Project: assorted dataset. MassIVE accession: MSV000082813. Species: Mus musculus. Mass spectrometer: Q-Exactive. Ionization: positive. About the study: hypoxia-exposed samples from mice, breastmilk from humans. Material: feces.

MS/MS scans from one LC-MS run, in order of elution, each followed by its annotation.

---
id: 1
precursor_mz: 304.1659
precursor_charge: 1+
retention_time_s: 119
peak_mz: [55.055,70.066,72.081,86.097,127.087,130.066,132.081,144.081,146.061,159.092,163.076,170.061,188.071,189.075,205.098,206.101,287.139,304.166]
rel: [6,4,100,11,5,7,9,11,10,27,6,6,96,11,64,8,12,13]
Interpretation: Neutral formula C16H21N3O3 ([M+H]+); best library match Val-trp, SMILES C(Cc1c[nH]c2ccccc12)(NC(=O)C(N)C(C)C)C(=O)O.
Assigned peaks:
- 55.055 C4H7+
- 70.066 C4H8N+
- 72.081 C4H10N+ valine immonium
- 86.097 C5H12N+
- 127.087 C6H11N2O+ (C10H11NO2 lost)
- 130.066 C9H8N+ indolylmethyl (quinolinium)
- 132.081 C9H10N+ (piece *Cc1c[nH]c2ccccc12)
- 144.081 C10H10N+ (C6H12N2O3 lost)
- 146.061 C9H8NO+ (C7H14N2O2 lost)
- 159.092 C10H11N2+ tryptophan immonium
- 163.076 C10H11O2+ (C6H11N3O lost)
- 170.061 C11H8NO+ (C5H14N2O2 lost)
- 188.071 C11H10NO2+ (piece *C(Cc1c[nH]c2ccccc12)C(=O)O)
- 205.098 C11H13N2O2+ (piece *NC(Cc1c[nH]c2ccccc12)C(=O)O)
- 287.139 C16H19N2O3+ (NH3 lost)
- 304.166 C16H22N3O3+ precursor

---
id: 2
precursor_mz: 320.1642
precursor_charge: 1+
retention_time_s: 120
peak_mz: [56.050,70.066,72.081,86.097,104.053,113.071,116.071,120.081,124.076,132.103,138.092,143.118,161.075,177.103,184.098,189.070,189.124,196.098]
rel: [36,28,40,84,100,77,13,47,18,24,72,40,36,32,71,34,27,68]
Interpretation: C13H26N3O4S+; most likely C13H25N3O4S as [M+H]+. No structure assigned. Class: Carboxylic acids and derivatives. Confidence 0.94.
Assigned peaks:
- 56.050 C3H6N+
- 70.066 C4H8N+
- 72.081 C4H10N+
- 86.097 C5H12N+
- 104.053 C4H10NS+
- 113.071 C5H9N2O+
- 116.071 C5H10NO2+
- 120.081 C8H10N+
- 124.076 C7H10NO+ (C6H16N2O3S lost)
- 132.103 C6H14NO2+ (C7H12N2O2S lost)
- 138.092 C8H12NO+ (C5H14N2O3S lost)
- 143.118 C7H15N2O+ (C6H11NO3S lost)
- 161.075 C6H13N2OS+ (C7H13NO3 lost)
- 177.103 C10H13N2O+ (C3H13NO3S lost)
- 184.098 C9H14NO3+ (C4H12N2OS lost)
- 189.070 C7H13N2O2S+ (C6H13NO2 lost)
- 189.124 C8H17N2O3+ (C5H9NOS lost)
- 196.098 C10H14NO3+ (C3H12N2OS lost)

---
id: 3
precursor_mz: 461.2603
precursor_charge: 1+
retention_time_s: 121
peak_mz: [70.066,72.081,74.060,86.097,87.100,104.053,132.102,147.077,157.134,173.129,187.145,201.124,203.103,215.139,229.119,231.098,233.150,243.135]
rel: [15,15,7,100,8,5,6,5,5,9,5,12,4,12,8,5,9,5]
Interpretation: C20H37N4O8+; most likely C20H36N4O8 as [M+H]+. No structure assigned. Confidence 0.94.
Assigned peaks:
- 70.066 C4H8N+
- 72.081 C4H10N+
- 74.060 C3H8NO+
- 86.097 C5H12N+
- 132.102 C6H14NO2+
- 147.077 C5H11N2O3+
- 157.134 C8H17N2O+
- 173.129 C8H17N2O2+
- 187.145 C9H19N2O2+
- 201.124 C9H17N2O3+
- 203.103 C8H15N2O4+
- 215.139 C10H19N2O3+
- 229.119 C10H17N2O4+
- 231.098 C9H15N2O5+
- 233.150 C10H21N2O4+
- 243.135 C11H19N2O4+

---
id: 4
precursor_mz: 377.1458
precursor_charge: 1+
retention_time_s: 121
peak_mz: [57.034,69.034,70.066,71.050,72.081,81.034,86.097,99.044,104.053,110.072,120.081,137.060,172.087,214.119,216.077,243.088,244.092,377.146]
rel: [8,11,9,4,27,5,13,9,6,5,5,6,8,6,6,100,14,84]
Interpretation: [M+H]+ of C17H20N4O6. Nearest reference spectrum Riboflavin, Cc1cc2nc3c(=O)[nH]c(=O)nc-3n(CC(O)C(O)C(O)CO)c2cc1C; the fit is partial, so an isomer is as likely.
Assigned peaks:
- 57.034 C3H5O+
- 69.034 C4H5O+
- 71.050 C4H7O+
- 81.034 C5H5O+
- 99.044 C5H7O2+
- 172.087 C10H10N3+
- 216.077 C11H10N3O2+ (C6H11NO4 lost)
- 377.146 C17H21N4O6+ precursor

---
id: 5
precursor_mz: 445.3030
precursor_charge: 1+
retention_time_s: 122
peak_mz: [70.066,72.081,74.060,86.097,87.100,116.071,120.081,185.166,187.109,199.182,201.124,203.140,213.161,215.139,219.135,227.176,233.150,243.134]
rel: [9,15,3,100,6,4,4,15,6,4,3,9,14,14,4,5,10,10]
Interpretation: C21H41N4O6+; most likely C21H40N4O6 as [M+H]+. No structure assigned. Confidence 0.98.
Assigned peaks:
- 70.066 C4H8N+
- 72.081 C4H10N+
- 86.097 C5H12N+
- 116.071 C5H10NO2+
- 185.166 C10H21N2O+
- 187.109 C8H15N2O3+
- 199.182 C11H23N2O+
- 203.140 C9H19N2O3+
- 213.161 C11H21N2O2+
- 215.139 C10H19N2O3+
- 219.135 C9H19N2O4+
- 227.176 C12H23N2O2+
- 233.150 C10H21N2O4+
- 243.134 C11H19N2O4+
